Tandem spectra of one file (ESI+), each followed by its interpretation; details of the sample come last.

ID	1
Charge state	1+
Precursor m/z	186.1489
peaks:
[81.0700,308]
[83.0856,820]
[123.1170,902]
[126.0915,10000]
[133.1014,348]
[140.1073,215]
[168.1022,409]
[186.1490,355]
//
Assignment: Composition C10H20NO2+; not identified further. Estimated probability 1.00. Retention 801 s.
Fragment ions: 186.1490: precursor; 126.0915: C7H12NO+ (loss of C3H8O); 123.1170: C9H15+ (loss of CH5NO2); 83.0856: C6H11+ (loss of C4H9NO2)

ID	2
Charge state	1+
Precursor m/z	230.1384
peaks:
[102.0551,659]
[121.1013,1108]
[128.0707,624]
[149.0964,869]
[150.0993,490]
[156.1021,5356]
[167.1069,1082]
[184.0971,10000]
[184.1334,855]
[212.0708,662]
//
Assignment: Likely formula C11H19NO4 ([M+H]+, ion C11H20NO4+). Estimated probability 0.93. Retention 784 s.
Fragment ions: 184.1334: C10H18NO2+ (loss of CH2O2); 184.0971: C9H14NO3+ (loss of C2H6O); 167.1069: C10H15O2+ (loss of CH5NO2); 156.1021: C8H14NO2+ (loss of C3H6O2); 149.0964: C10H13O+ (loss of CH7NO3); 128.0707: C6H10NO2+ (loss of C5H10O2); 121.1013: C9H13+ (loss of C2H7NO4); 102.0551: C4H8NO2+ (loss of C7H12O2)

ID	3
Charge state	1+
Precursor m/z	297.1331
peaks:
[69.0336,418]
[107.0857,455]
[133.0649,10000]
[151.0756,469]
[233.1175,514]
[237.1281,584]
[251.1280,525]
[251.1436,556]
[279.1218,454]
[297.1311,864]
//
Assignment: Likely formula C15H20O6 ([M+H]+, ion C15H21O6+). Estimated probability 0.74. Retention 838 s.
Fragment ions: 297.1311: precursor; 279.1218: C15H19O5+ (loss of H2O); 251.1280: C14H19O4+ (loss of CH2O2); 233.1175: C14H17O3+ (loss of CH2O2 + H2O); 151.0756: C9H11O2+ (loss of C6H10O4); 133.0649: C9H9O+ (loss of C6H12O5); 107.0857: C8H11+ (loss of C7H10O6); 69.0336: C4H5O+

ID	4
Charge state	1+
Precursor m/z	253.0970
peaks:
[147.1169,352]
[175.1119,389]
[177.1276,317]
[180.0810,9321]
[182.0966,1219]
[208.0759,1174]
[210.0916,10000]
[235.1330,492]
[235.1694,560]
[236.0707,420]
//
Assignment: Likely formula C15H12N2O2 ([M+H]+, ion C15H13N2O2+). Estimated probability 0.94. Retention 838 s.
Possible structures for C15H12N2O2 [M+H]+ (probability): Oxcarbazepine, NC(=O)N1c2ccccc2CC(=O)c2ccccc21 (0.21); Carbamazepine-10,11-epoxide, NC(=O)N1c2ccccc2C2OC2c2ccccc21 (0.07); NC(=O)N1C2=CC3OC3C=C2C=Cc2ccccc21 (0.05); something else (0.67)
Fragment ions: 236.0707: C15H10NO2+ (loss of NH3); 210.0916: C14H12NO+ (loss of HNCO); 208.0759: C14H10NO+ (loss of CH3NO); 182.0966: C13H12N+ (loss of C2HNO2); 180.0810: C13H10N+ (loss of C2H3NO2)

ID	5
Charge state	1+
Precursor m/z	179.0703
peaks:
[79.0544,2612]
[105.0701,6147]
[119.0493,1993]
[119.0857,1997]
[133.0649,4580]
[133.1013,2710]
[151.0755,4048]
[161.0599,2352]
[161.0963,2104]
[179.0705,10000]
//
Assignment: Level 3: related to the [M+H]+ ion of 2-(hydroxymethyl)benzoic acid, O=C(O)c1ccccc1CO, with +C2H2 (+26.0157 Da). 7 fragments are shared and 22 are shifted. Likely C10H10O3, observed as [M+H]+. The scaffold is a hypothesis. Retention 704 s.
Fragment ions: 179.0705: precursor; 161.0599: C10H9O2+ (loss of H2O); 151.0755: C9H11O2+ (loss of CO); 133.0649: C9H9O+ (loss of CH2O2); 119.0493: C8H7O+ (loss of C2H4O2); 105.0701: C8H9+ (loss of C2H2O3); 79.0544: C6H7+ (loss of C4H4O3)

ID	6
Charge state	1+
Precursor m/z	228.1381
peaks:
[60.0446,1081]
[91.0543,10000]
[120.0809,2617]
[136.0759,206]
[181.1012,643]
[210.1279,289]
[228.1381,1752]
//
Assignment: Likely formula C15H17NO ([M+H]+, ion C15H18NO+). Class: Benzene and substituted derivatives. Estimated probability 0.97. Retention 796 s.
Fragment ions: 228.1381: precursor; 181.1012: C14H13+ (loss of CH5NO); 120.0809: C8H10N+ (loss of C7H8O); 91.0543: C7H7+ (loss of C8H11NO); 60.0446: C2H6NO+ (loss of C13H12)

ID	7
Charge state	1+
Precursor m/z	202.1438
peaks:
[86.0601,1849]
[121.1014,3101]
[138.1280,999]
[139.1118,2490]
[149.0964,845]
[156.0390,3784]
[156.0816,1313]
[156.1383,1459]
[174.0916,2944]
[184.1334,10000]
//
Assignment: Likely formula C10H19NO3 ([M+H]+, ion C10H20NO3+). Estimated probability 0.94. Retention 849 s.
Fragment ions: 184.1334: C10H18NO2+ (loss of H2O); 156.1383: C9H18NO+ (loss of CH2O2); 149.0964: C10H13O+ (loss of 2 H2O + NH3); 139.1118: C9H15O+ (loss of CH5NO2); 138.1280: C9H16N+ (loss of CH2O2 + H2O); 121.1014: C9H13+ (loss of CH7NO3); 86.0601: C4H8NO+ (loss of C6H12O2)

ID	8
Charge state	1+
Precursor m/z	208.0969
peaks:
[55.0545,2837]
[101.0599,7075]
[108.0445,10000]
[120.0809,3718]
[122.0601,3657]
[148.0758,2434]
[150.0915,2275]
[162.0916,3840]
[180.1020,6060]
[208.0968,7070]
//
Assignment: Composition C11H14NO3+; not identified further. Estimated probability 0.99. Retention 753 s.
Possible structures (probability): 5-[2-formyl-5-(hydroxymethyl)pyrrol-1-yl]pentanoic acid, O=Cc1ccc(CO)n1CCCCC(=O)O as [M+H-H2O]+ (in silico) (0.06); CC(C)C1C(=O)OCc2ccc(C=O)n21 as [M+H]+ (0.06); CC(CC(=O)O)Cn1c(C=O)ccc1CO as [M+H-H2O]+ (in silico) (0.03); something else (0.85)
Fragment ions: 208.0968: precursor; 180.1020: C10H14NO2+ (loss of CO); 162.0916: C10H12NO+ (loss of CH2O2); 150.0915: C9H12NO+ (loss of C2H2O2); 148.0758: C9H10NO+ (loss of C2H4O2); 122.0601: C7H8NO+ (loss of C4H6O2); 120.0809: C8H10N+ (loss of C3H4O3); 108.0445: C6H6NO+ (loss of C5H8O2); 101.0599: C5H9O2+ (loss of C6H5NO); 55.0545: C4H7+ (loss of C7H7NO3)

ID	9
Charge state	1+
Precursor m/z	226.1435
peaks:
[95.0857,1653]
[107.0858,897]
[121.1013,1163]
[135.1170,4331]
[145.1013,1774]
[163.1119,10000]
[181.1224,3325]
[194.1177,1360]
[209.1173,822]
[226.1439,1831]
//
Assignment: Composition C12H20NO3+; not identified further. Estimated probability 1.00. Retention 804 s.
Fragment ions: 226.1439: precursor; 209.1173: C12H17O3+ (loss of NH3); 194.1177: C11H16NO2+ (loss of CH4O); 181.1224: C11H17O2+ (loss of CH3NO); 163.1119: C11H15O+ (loss of CH5NO2); 145.1013: C11H13+ (loss of CH7NO3); 135.1170: C10H15+ (loss of C2H5NO3); 121.1013: C9H13+ (loss of C3H7NO3); 107.0858: C8H11+ (loss of C4H9NO3); 95.0857: C7H11+ (loss of C5H9NO3)

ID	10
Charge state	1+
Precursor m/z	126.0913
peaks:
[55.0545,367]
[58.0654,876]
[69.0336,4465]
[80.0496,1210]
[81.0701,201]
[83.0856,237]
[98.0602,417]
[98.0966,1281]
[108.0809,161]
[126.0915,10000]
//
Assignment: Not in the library, but it fragments like N-Vinyl-2-pyrrolidone (C=CN1CCCC1=O) offset by +14.0157 = +CH2. 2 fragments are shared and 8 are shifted. So [M+H]+ of C7H11NO. Suggests one more CH2 (methylated form or homolog). The link is tentative. Retention 691 s.
Fragment ions: 126.0915: precursor; 108.0809: C7H10N+ (loss of H2O); 98.0966: C6H12N+ (loss of CO); 83.0856: C6H11+ (loss of HNCO); 81.0701: C6H9+ (loss of CH3NO); 69.0336: C4H5O+ (loss of C3H7N); 58.0654: C3H8N+ (loss of C4H4O); 55.0545: C4H7+ (loss of C3H5NO)

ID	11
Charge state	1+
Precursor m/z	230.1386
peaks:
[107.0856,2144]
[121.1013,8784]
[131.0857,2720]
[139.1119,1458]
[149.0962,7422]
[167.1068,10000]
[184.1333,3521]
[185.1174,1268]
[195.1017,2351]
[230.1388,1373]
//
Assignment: Likely formula C11H19NO4 ([M+H]+, ion C11H20NO4+). Estimated probability 0.83. Retention 806 s.
Fragment ions: 230.1388: precursor; 195.1017: C11H15O3+ (loss of H2O + NH3); 185.1174: C10H17O3+ (loss of CH3NO); 184.1333: C10H18NO2+ (loss of CH2O2); 167.1068: C10H15O2+ (loss of CH5NO2); 149.0962: C10H13O+ (loss of CH7NO3); 139.1119: C9H15O+ (loss of C2H5NO3); 131.0857: C10H11+ (loss of CH9NO4); 121.1013: C9H13+ (loss of C2H7NO4); 107.0856: C8H11+ (loss of C3H9NO4)

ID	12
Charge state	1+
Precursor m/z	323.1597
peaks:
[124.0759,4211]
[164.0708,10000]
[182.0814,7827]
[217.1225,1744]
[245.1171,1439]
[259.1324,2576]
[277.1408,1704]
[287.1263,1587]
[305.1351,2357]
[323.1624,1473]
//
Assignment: Tentative composition C16H23N2O5+. Estimated probability 0.57. Retention 799 s.
Fragment ions: 323.1624: precursor; 245.1171: C15H17O3+ (loss of CH6N2O2); 217.1225: C14H17O2+ (loss of C2H6N2O3); 182.0814: C9H12NO3+ (loss of C7H11NO2); 164.0708: C9H10NO2+ (loss of C7H13NO3); 124.0759: C7H10NO+ (loss of C9H13NO4)

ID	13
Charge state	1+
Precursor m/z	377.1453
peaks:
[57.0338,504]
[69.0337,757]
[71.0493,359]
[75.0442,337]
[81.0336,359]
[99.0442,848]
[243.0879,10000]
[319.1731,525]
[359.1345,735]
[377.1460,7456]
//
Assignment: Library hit: Riboflavin; C17H20N4O6; [M+H]+; Cc1cc2nc3c(=O)[nH]c(=O)nc-3n(CC(O)C(O)C(O)CO)c2cc1C. No standard was run, so an isomer is possible. Retention 725 s.
Fragment ions: 377.1460: precursor; 359.1345: C17H19N4O5+ (loss of H2O); 99.0442: C5H7O2+; 81.0336: C5H5O+; 75.0442: C3H7O2+; 71.0493: C4H7O+; 69.0337: C4H5O+; 57.0338: C3H5O+

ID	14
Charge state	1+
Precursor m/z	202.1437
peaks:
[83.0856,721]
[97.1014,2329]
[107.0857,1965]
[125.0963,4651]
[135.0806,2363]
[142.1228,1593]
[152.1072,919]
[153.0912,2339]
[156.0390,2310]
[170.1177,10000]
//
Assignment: Likely formula C10H19NO3 ([M+H]+, ion C10H20NO3+). Class: Fatty Acyls. Estimated probability 0.98. Retention 770 s.
Possible structures for C10H19NO3 [M+H]+ (probability): methyl 9-amino-9-oxononanoate, COC(=O)CCCCCCCC(N)=O (0.42); 10-amino-10-oxodecanoic acid, NC(=O)CCCCCCCCC(=O)O (0.03); 8-amino-3,6-dimethyl-8-oxooctanoic acid, CC(CCC(C)CC(=O)O)CC(N)=O (0.03); something else (0.52)
Fragment ions: 170.1177: C9H16NO2+ (loss of CH4O); 153.0912: C9H13O2+ (loss of CH7NO); 152.1072: C9H14NO+ (loss of CH6O2); 142.1228: C8H16NO+ (loss of C2H4O2); 135.0806: C9H11O+ (loss of CH9NO2); 125.0963: C8H13O+ (loss of C2H7NO2); 107.0857: C8H11+ (loss of C2H9NO3); 97.1014: C7H13+ (loss of C3H7NO3); 83.0856: C6H11+ (loss of C4H9NO3)

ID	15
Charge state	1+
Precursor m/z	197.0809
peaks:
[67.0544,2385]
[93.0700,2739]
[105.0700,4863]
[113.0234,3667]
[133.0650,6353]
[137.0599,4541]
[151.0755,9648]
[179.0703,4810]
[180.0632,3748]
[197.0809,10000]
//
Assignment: Composition C10H13O4+; not identified further. Estimated probability 1.00. Retention 711 s.
Fragment ions: 197.0809: precursor; 179.0703: C10H11O3+ (loss of H2O); 151.0755: C9H11O2+ (loss of CH2O2); 137.0599: C8H9O2+ (loss of C2H4O2); 133.0650: C9H9O+ (loss of CH2O2 + H2O); 113.0234: C5H5O3+ (loss of C5H8O); 105.0700: C8H9+ (loss of C2H4O4); 93.0700: C7H9+ (loss of C3H4O4); 67.0544: C5H7+ (loss of C5H6O4)

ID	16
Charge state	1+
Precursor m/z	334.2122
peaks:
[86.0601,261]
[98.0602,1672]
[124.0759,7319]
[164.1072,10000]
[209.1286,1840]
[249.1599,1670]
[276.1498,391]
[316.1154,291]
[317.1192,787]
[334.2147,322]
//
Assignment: Likely formula C18H27N3O3 ([M+H]+, ion C18H28N3O3+). Estimated probability 0.91. Retention 710 s.
Possible structures for C18H27N3O3 [M+H]+ (probability): O=C1CCCN1C=CCC(CCN1CCCC1=O)N1CCCC1=O (in silico) (0.07); O=C1CCCN1C1CC(N2CCCC2=O)CC(N2CCCC2=O)C1 (in silico) (0.03); something else (0.90)
Fragment ions: 334.2147: precursor; 249.1599: C14H21N2O2+ (loss of C4H7NO); 209.1286: C11H17N2O2+ (loss of C7H11NO); 164.1072: C10H14NO+ (loss of C8H14N2O2); 124.0759: C7H10NO+; 98.0602: C5H8NO+

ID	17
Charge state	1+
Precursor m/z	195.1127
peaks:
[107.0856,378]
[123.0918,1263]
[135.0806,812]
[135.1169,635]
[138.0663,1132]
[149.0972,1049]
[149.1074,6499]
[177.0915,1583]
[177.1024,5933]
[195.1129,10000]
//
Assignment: Composition C10H15N2O2+; not identified further. Estimated probability 0.97. Retention 765 s.
Fragment ions: 195.1129: precursor; 177.1024: C10H13N2O+ (loss of H2O); 149.1074: C9H13N2+ (loss of CH2O2); 135.0806: C9H11O+ (loss of CH4N2O); 123.0918: C7H11N2+ (loss of C3H4O2); 107.0856: C8H11+ (loss of C2H4N2O2)

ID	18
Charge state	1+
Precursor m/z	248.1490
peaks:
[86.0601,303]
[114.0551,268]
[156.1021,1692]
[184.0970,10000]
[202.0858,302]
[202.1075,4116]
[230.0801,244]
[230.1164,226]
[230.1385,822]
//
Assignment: Likely formula C11H21NO5 ([M+H]+, ion C11H22NO5+). Class: Carboxylic acids and derivatives. Estimated probability 0.88. Retention 783 s.
Fragment ions: 230.1385: C11H20NO4+ (loss of H2O); 202.1075: C9H16NO4+ (loss of C2H6O); 184.0970: C9H14NO3+ (loss of C2H8O2); 156.1021: C8H14NO2+ (loss of C3H8O3)

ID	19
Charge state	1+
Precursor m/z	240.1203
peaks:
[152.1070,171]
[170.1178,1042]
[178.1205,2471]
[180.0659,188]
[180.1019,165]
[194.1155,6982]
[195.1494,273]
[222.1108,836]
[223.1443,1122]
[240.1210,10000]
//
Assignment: Likely formula C10H19NO4 ([M+Na]+, ion C10H19NNaO4+). Estimated probability 0.91. Retention 724 s.
Fragment ions: 240.1210: precursor; 222.1108: C10H17NNaO3+ (loss of H2O); 194.1155: C9H17NNaO2+ (loss of CH2O2); 178.1205: C9H17NNaO+ (loss of CH2O3); 170.1178: C9H16NO2+ (loss of CH3NaO2)

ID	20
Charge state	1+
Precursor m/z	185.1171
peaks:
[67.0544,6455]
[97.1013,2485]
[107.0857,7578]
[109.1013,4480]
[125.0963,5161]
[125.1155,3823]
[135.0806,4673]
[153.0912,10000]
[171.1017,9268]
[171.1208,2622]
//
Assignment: Likely formula C10H16O3 ([M+H]+, ion C10H17O3+). Estimated probability 0.85. Retention 772 s.
Fragment ions: 171.1017: C9H15O3+ (loss of CH2); 153.0912: C9H13O2+ (loss of CH4O); 135.0806: C9H11O+ (loss of CH6O2); 125.0963: C8H13O+ (loss of C2H4O2); 109.1013: C8H13+ (loss of C2H4O3); 107.0857: C8H11+ (loss of C2H6O3); 97.1013: C7H13+ (loss of C3H4O3); 67.0544: C5H7+ (loss of C5H10O3)

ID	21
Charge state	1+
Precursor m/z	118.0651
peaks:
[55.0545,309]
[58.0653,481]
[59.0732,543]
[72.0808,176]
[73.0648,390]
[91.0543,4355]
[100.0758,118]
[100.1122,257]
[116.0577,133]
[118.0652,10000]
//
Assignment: Composition C8H8N+; not identified further. Estimated probability 1.00. Retention 806 s.
Fragment ions: 118.0652: precursor; 91.0543: C7H7+ (loss of HCN)

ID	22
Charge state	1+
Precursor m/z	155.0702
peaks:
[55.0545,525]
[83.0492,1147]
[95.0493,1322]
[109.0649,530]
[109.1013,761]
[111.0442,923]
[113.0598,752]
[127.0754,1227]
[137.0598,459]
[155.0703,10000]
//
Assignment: Composition C8H11O3+; not identified further. Estimated probability 0.99. Retention 807 s.
Fragment ions: 155.0703: precursor; 137.0598: C8H9O2+ (loss of H2O); 127.0754: C7H11O2+ (loss of CO); 113.0598: C6H9O2+ (loss of C2H2O); 111.0442: C6H7O2+ (loss of C2H4O); 109.0649: C7H9O+ (loss of CH2O2); 95.0493: C6H7O+ (loss of C2H4O2); 83.0492: C5H7O+ (loss of C3H4O2); 55.0545: C4H7+ (loss of C4H4O3)

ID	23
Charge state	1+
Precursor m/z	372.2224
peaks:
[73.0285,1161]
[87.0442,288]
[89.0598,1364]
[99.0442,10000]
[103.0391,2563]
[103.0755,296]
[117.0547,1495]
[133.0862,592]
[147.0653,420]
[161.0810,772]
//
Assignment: Likely formula C15H30O9 ([M+NH4]+, ion C15H34NO9+). Class: Carboxylic acids and derivatives. Estimated probability 0.95. Retention 705 s.
Possible structures for C15H30O9 [M+NH4]+ (probability): O=C(O)CCOCCOCCOCCOCCOCCOCCO (0.30); O=C(CCOCCOCCOCCO)OCCOCCOCCO (in silico) (0.08); something else (0.62)
Fragment ions: 161.0810: C7H13O4+; 147.0653: C6H11O4+; 133.0862: C6H13O3+; 117.0547: C5H9O3+; 103.0391: C4H7O3+; 99.0442: C5H7O2+; 89.0598: C4H9O2+; 73.0285: C3H5O2+

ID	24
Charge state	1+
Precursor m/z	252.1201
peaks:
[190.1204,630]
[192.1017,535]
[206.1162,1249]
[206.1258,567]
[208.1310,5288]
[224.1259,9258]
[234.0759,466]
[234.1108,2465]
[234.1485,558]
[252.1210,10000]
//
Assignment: Likely formula C11H19NO4 ([M+Na]+, ion C11H19NNaO4+). Estimated probability 0.97. Retention 805 s.
Fragment ions: 252.1210: precursor; 234.1108: C11H17NNaO3+ (loss of H2O); 224.1259: C10H19NNaO3+ (loss of CO); 208.1310: C10H19NNaO2+ (loss of CO2); 206.1162: C10H17NNaO2+ (loss of CH2O2); 192.1017: C11H14NO2+ (loss of H5NaO2); 190.1204: C10H17NNaO+ (loss of CH2O3)

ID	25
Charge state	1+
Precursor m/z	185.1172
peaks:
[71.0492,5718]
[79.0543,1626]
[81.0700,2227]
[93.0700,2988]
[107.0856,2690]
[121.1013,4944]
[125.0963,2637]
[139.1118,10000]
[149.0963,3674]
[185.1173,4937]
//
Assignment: Composition C10H17O3+; not identified further. Estimated probability 1.00. Retention 696 s.
Fragment ions: 185.1173: precursor; 149.0963: C10H13O+ (loss of 2 H2O); 139.1118: C9H15O+ (loss of CH2O2); 125.0963: C8H13O+ (loss of C2H4O2); 121.1013: C9H13+ (loss of CH2O2 + H2O); 107.0856: C8H11+ (loss of C2H6O3); 93.0700: C7H9+ (loss of C3H8O3); 81.0700: C6H9+ (loss of C4H8O3); 79.0543: C6H7+ (loss of C4H10O3); 71.0492: C4H7O+ (loss of C6H10O2)

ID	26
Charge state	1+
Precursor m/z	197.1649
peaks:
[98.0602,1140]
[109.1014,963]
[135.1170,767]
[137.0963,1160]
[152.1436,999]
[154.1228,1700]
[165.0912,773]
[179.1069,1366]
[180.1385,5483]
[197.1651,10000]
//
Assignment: Tentative composition C11H21N2O+. Estimated probability 0.65. Retention 820 s.
Fragment ions: 197.1651: precursor; 180.1385: C11H18NO+ (loss of NH3); 154.1228: C9H16NO+ (loss of C2H5N); 152.1436: C10H18N+ (loss of CH3NO); 137.0963: C9H13O+ (loss of C2H8N2); 135.1170: C10H15+ (loss of CH6N2O); 109.1014: C8H13+ (loss of C3H8N2O); 98.0602: C5H8NO+ (loss of C6H13N)

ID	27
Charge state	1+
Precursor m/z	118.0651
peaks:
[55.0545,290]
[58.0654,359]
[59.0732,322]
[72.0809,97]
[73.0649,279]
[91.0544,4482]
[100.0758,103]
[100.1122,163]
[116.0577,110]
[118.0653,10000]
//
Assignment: Composition C8H8N+; not identified further. Class: Indoles and derivatives. Estimated probability 1.00. Retention 834 s.
Fragment ions: 118.0653: precursor; 91.0544: C7H7+ (loss of HCN)

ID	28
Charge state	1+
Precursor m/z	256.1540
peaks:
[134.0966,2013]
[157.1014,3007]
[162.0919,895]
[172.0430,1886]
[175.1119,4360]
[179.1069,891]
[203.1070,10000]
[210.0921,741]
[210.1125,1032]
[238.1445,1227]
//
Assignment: Composition C13H22NO4+; not identified further. Estimated probability 0.96. Retention 837 s.
Fragment ions: 238.1445: C13H20NO3+ (loss of H2O); 210.1125: C11H16NO3+ (loss of C2H6O); 203.1070: C13H15O2+ (loss of 2 H2O + NH3); 179.1069: C11H15O2+ (loss of C2H7NO2); 175.1119: C12H15O+ (loss of CH7NO3); 162.0919: C10H12NO+ (loss of C3H10O3); 157.1014: C12H13+ (loss of CH9NO4); 134.0966: C9H12N+ (loss of C4H10O4)

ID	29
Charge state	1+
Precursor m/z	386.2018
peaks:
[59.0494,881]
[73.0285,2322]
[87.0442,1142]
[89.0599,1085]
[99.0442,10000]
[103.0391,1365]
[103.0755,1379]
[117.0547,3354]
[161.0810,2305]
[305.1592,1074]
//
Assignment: Likely formula C15H28O10 ([M+NH4]+, ion C15H32NO10+). Class: Carboxylic acids and derivatives. Estimated probability 0.94. Retention 711 s.
Fragment ions: 305.1592: C14H25O7+ (loss of CH7NO3); 161.0810: C7H13O4+; 117.0547: C5H9O3+; 103.0755: C5H11O2+; 103.0391: C4H7O3+; 99.0442: C5H7O2+; 89.0599: C4H9O2+; 87.0442: C4H7O2+; 73.0285: C3H5O2+; 59.0494: C3H7O+

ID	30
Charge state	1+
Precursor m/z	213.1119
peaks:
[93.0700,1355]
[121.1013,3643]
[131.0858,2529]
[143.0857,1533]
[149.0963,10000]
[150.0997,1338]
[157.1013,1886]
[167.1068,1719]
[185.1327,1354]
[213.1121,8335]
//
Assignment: Composition C11H17O4+; not identified further. Estimated probability 1.00. Retention 732 s.
Fragment ions: 213.1121: precursor; 167.1068: C10H15O2+ (loss of CH2O2); 149.0963: C10H13O+ (loss of CH2O2 + H2O); 131.0858: C10H11+ (loss of CH6O4); 121.1013: C9H13+ (loss of C2H4O4); 93.0700: C7H9+ (loss of C4H8O4)

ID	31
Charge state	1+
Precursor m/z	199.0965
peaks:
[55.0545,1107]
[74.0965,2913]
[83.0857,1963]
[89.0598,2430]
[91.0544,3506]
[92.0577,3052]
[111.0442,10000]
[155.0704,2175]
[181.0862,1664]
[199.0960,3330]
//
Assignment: Composition C10H15O4+; not identified further. Estimated probability 0.99. Retention 756 s.
Fragment ions: 199.0960: precursor; 181.0862: C10H13O3+ (loss of H2O); 155.0704: C8H11O3+ (loss of C2H4O); 111.0442: C6H7O2+ (loss of C4H8O2); 91.0544: C7H7+ (loss of C3H8O4); 89.0598: C4H9O2+ (loss of C6H6O2); 83.0857: C6H11+ (loss of C4H4O4); 55.0545: C4H7+ (loss of C6H8O4)

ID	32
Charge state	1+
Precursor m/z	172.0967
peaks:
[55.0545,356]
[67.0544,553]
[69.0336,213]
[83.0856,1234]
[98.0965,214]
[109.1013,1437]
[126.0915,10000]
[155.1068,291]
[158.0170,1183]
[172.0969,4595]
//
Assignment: Likely formula C8H13NO3 ([M+H]+, ion C8H14NO3+). Class: Carboxylic acids and derivatives. Estimated probability 0.88. Retention 727 s.
Fragment ions: 172.0969: precursor; 126.0915: C7H12NO+ (loss of CH2O2); 83.0856: C6H11+ (loss of C2H3NO3); 67.0544: C5H7+ (loss of C3H7NO3)

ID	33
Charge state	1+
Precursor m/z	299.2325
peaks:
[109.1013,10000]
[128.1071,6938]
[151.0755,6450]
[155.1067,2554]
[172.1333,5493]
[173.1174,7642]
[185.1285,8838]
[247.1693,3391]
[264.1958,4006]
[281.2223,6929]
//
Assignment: Likely formula C16H30N2O3 ([M+H]+, ion C16H31N2O3+). Estimated probability 0.83. Retention 805 s.
Fragment ions: 281.2223: C16H29N2O2+ (loss of H2O); 264.1958: C16H26NO2+ (loss of H2O + NH3); 185.1285: C9H17N2O2+ (loss of C7H14O); 173.1174: C9H17O3+ (loss of C7H14N2); 172.1333: C9H18NO2+ (loss of C7H13NO); 155.1067: C9H15O2+ (loss of C7H16N2O); 151.0755: C9H11O2+ (loss of C7H20N2O); 128.1071: C7H14NO+ (loss of C9H17NO2); 109.1013: C8H13+ (loss of C8H18N2O3)

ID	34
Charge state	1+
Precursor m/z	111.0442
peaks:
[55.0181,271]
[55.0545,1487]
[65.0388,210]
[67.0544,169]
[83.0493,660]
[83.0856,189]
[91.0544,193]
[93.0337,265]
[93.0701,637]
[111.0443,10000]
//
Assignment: Composition C6H7O2+; not identified further. Estimated probability 1.00. Retention 763 s.
Fragment ions: 111.0443: precursor; 93.0337: C6H5O+ (loss of H2O); 83.0493: C5H7O+ (loss of CO); 67.0544: C5H7+ (loss of CO2); 65.0388: C5H5+ (loss of CH2O2); 55.0545: C4H7+ (loss of C2O2); 55.0181: C3H3O+ (loss of C3H4O)

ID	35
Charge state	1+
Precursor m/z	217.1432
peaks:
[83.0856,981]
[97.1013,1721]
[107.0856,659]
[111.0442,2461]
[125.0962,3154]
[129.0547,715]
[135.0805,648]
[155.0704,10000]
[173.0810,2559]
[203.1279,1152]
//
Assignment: Likely formula C11H20O4 ([M+H]+, ion C11H21O4+). Estimated probability 0.91. Retention 772 s.
Possible structures for C11H20O4 [M+H]+ (probability): Undecanedioic acid, O=C(O)CCCCCCCCCC(=O)O (0.07); 10-Methoxy-10-oxodecanoic acid, COC(=O)CCCCCCCCC(=O)O (0.06); something else (0.87)
Fragment ions: 203.1279: C10H19O4+ (loss of CH2); 173.0810: C8H13O4+ (loss of C3H8); 155.0704: C8H11O3+ (loss of C3H10O); 135.0805: C9H11O+ (loss of C2H10O3); 129.0547: C6H9O3+ (loss of C5H12O); 125.0962: C8H13O+ (loss of C3H8O3); 111.0442: C6H7O2+ (loss of C5H14O2); 107.0856: C8H11+ (loss of C3H10O4); 97.1013: C7H13+ (loss of C4H8O4); 83.0856: C6H11+ (loss of C5H10O4)

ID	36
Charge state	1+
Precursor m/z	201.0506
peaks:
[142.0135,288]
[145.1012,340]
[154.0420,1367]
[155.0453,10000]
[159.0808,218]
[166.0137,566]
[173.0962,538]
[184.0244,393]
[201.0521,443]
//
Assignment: Likely formula C7H8N2O5 ([M+H]+, ion C7H9N2O5+). Class: Carboxylic acids and derivatives. Estimated probability 0.91. Retention 697 s.
Fragment ions: 201.0521: precursor; 166.0137: C7H4NO4+ (loss of H2O + NH3); 155.0453: C6H7N2O3+ (loss of CH2O2)

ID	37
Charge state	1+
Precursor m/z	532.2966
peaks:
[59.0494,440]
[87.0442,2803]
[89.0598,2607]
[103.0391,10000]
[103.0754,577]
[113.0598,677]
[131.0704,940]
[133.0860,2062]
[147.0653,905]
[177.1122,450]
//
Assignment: Likely formula C22H42O13 ([M+NH4]+, ion C22H46NO13+). Class: Carboxylic acids and derivatives. Estimated probability 0.98. Retention 798 s.
Possible structures for C22H42O13 [M+NH4]+ (probability): COC(=O)CCOCCOCCOCCOCCOCCOCCOCCOCCOCC(=O)O (0.26); O=CCOCCOCCOCCOCCOCCOCCOCCOCCOCCOCC(=O)O (0.14); CC(=O)OCCOCCOCCOCCOCCOCCOCCOCCOCCOCC(=O)O (0.09); something else (0.51)
Fragment ions: 177.1122: C8H17O4+; 147.0653: C6H11O4+; 133.0860: C6H13O3+; 131.0704: C6H11O3+; 113.0598: C6H9O2+; 103.0754: C5H11O2+; 103.0391: C4H7O3+; 89.0598: C4H9O2+; 87.0442: C4H7O2+; 59.0494: C3H7O+

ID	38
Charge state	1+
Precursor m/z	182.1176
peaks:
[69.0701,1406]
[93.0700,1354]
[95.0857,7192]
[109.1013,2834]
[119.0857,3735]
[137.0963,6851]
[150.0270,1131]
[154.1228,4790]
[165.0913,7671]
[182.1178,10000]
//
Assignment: Composition C10H16NO2+; not identified further. Estimated probability 1.00. Retention 821 s.
Fragment ions: 182.1178: precursor; 165.0913: C10H13O2+ (loss of NH3); 154.1228: C9H16NO+ (loss of CO); 137.0963: C9H13O+ (loss of CH3NO); 119.0857: C9H11+ (loss of CH5NO2); 109.1013: C8H13+ (loss of C2H3NO2); 95.0857: C7H11+ (loss of C3H5NO2); 93.0700: C7H9+ (loss of C3H7NO2); 69.0701: C5H9+ (loss of C5H7NO2)

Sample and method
Acquired on: Q Exactive HF
Material: river surface water
Method: LC-HRMS Q Exactive HF, positive mode
Extract: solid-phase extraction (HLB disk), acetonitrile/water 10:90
Setting: river, Luxembourg monitoring
Title: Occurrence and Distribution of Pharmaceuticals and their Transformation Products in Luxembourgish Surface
